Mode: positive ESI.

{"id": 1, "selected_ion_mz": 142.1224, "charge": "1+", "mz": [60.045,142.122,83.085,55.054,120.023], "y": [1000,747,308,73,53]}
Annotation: C8H16NO+; most likely C8H15NO as [M+H]+. No structure assigned. tR 172 s.
Peak assignments: 142.122: C8H16NO+ (precursor) | 83.085: C6H11+ (C2H5NO lost) | 60.045: C2H6NO+ (C6H10 lost) | 55.054: C4H7+ (C4H9NO lost)
Candidates for C8H15NO [M+H]+, with the chance of each: N-Cyclohexylacetamide, CC(=O)NC1CCCCC1 0.47 | other 0.53

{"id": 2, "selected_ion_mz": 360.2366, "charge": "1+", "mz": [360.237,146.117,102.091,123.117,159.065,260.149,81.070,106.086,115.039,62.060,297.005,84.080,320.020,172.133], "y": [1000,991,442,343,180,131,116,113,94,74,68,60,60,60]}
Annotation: C18H34NO6+; most likely C18H33NO6 as [M+H]+. No structure assigned. tR 166 s.
Peak assignments: 360.237: C18H34NO6+ (precursor) | 260.149: C12H22NO5+ | 172.133: C9H18NO2+ | 159.065: C7H11O4+ | 146.117: C7H16NO2+ | 123.117: C9H15+ | 115.039: C5H7O3+ | 106.086: C4H12NO2+ | 102.091: C5H12NO+ | 84.080: C5H10N+ | 81.070: C6H9+ | 62.060: C2H8NO+
Candidates for C18H33NO6 [M+H]+, with the chance of each: COC(=O)CCC(=O)OC1CC(C)(C)N(OCC(C)(C)O)C(C)(C)C1 0.04 | CC(C)(O)CON1C(C)(C)CC(OC(=O)CCCC(=O)O)CC1(C)C 0.03 | CC1(C)CC(O)CC(C)(C)N1CCOCCOC(=O)CCCC(=O)O (in silico) 0.03 | other 0.90

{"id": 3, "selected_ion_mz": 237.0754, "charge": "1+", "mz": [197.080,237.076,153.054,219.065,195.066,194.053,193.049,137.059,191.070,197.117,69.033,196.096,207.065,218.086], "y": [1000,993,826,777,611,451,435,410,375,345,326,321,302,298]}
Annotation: Formula only (level 4): C12H12O5, [M+H]+. tR 171 s.
Peak assignments: 237.076: C12H13O5+ (precursor) | 219.065: C12H11O4+ (H2O lost) | 207.065: C11H11O4+ (CH2O lost) | 193.049: C10H9O4+ (C2H4O lost) | 191.070: C11H11O3+ (CH2O2 lost) | 153.054: C8H9O3+ (C4H4O2 lost) | 137.059: C8H9O2+ | 69.033: C4H5O+

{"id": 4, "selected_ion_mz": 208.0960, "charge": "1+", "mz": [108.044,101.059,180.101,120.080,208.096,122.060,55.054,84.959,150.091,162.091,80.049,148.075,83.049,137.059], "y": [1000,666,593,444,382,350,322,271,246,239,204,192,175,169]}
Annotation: The ion is C11H14NO3+. tR 162 s.
Peak assignments: 208.096: C11H14NO3+ (precursor) | 180.101: C10H14NO2+ (CO lost) | 162.091: C10H12NO+ (CH2O2 lost) | 150.091: C9H12NO+ (C2H2O2 lost) | 148.075: C9H10NO+ (C2H4O2 lost) | 137.059: C8H9O2+ (C3H5NO lost) | 122.060: C7H8NO+ (C4H6O2 lost) | 120.080: C8H10N+ (C3H4O3 lost) | 108.044: C6H6NO+ | 101.059: C5H9O2+ | 83.049: C5H7O+ | 80.049: C5H6N+ | 55.054: C4H7+

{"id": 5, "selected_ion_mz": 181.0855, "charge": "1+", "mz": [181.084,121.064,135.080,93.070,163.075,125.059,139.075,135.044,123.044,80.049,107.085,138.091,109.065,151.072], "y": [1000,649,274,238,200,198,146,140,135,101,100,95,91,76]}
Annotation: C10H13O3+; most likely C10H12O3 as [M+H]+. No structure assigned. tR 162 s.
Peak assignments: 181.084: C10H13O3+ (precursor) | 163.075: C10H11O2+ (H2O lost) | 139.075: C8H11O2+ (C2H2O lost) | 135.080: C9H11O+ (CH2O2 lost) | 135.044: C8H7O2+ (C2H6O lost) | 125.059: C7H9O2+ (C3H4O lost) | 123.044: C7H7O2+ (C3H6O lost) | 121.064: C8H9O+ (C2H4O2 lost) | 109.065: C7H9O+ (C3H4O2 lost) | 107.085: C8H11+ (C2H2O3 lost) | 93.070: C7H9+ (C3H4O3 lost)

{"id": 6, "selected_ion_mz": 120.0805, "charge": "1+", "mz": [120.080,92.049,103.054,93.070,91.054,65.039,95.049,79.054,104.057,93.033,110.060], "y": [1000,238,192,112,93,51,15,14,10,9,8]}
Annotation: The ion is C8H10N+. tR 171 s.
Peak assignments: 120.080: C8H10N+ (precursor) | 103.054: C8H7+ (NH3 lost) | 93.070: C7H9+ (HCN lost) | 92.049: C6H6N+ (C2H4 lost) | 91.054: C7H7+ (CH3N lost) | 79.054: C6H7+ (C2H3N lost) | 65.039: C5H5+ (C3H5N lost)

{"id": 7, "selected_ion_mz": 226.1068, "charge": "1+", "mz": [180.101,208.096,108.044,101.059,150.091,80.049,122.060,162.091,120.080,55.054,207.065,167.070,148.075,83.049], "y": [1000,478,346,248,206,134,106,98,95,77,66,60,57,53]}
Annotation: C11H16NO4+; most likely C11H15NO4 as [M+H]+. No structure assigned. tR 164 s.
Peak assignments: 208.096: C11H14NO3+ (H2O lost) | 180.101: C10H14NO2+ (CH2O2 lost) | 167.070: C9H11O3+ (C2H5NO lost) | 162.091: C10H12NO+ (CH2O2 + H2O lost) | 150.091: C9H12NO+ (C2H4O3 lost) | 148.075: C9H10NO+ (C2H6O3 lost) | 122.060: C7H8NO+ | 120.080: C8H10N+ | 108.044: C6H6NO+ | 101.059: C5H9O2+ | 83.049: C5H7O+ | 80.049: C5H6N+ | 55.054: C4H7+
Candidates for C11H15NO4 [M+H]+, with the chance of each: 5-[2-formyl-5-(hydroxymethyl)pyrrol-1-yl]pentanoic acid, O=Cc1ccc(CO)n1CCCCC(=O)O (in silico) 0.11 | other 0.89

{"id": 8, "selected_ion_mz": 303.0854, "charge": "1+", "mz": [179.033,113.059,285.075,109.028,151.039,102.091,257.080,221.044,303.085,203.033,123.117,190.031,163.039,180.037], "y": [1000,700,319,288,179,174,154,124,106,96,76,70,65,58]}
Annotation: C16H15O6+; most likely C16H14O6 as [M+H]+. No structure assigned. tR 172 s.
Peak assignments: 303.085: C16H15O6+ (precursor) | 285.075: C16H13O5+ (H2O lost) | 257.080: C15H13O4+ (CH2O2 lost) | 221.044: C11H9O5+ (C5H6O lost) | 203.033: C11H7O4+ | 179.033: C9H7O4+ | 163.039: C9H7O3+ | 151.039: C8H7O3+ | 113.059: C6H9O2+ | 109.028: C6H5O2+
Candidates for C16H14O6 [M+H]+, with the chance of each: Ascomfuran B, COc1cc(O)c2c(c1)C(=O)OC2c1c(O)cc(C)cc1O 0.10 | COc1cc(O)c2c(c1)C(c1c(O)cc(C)cc1O)OC2=O 0.05 | other 0.85

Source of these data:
Sample origin: Alternaria
Instrument: Q Exactive
Material: fungal culture extract
Time: 3 weeks
Method: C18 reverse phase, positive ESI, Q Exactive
Extract: ethyl acetate
Study: Chemical and Genetic Fungal Diversity
MassIVE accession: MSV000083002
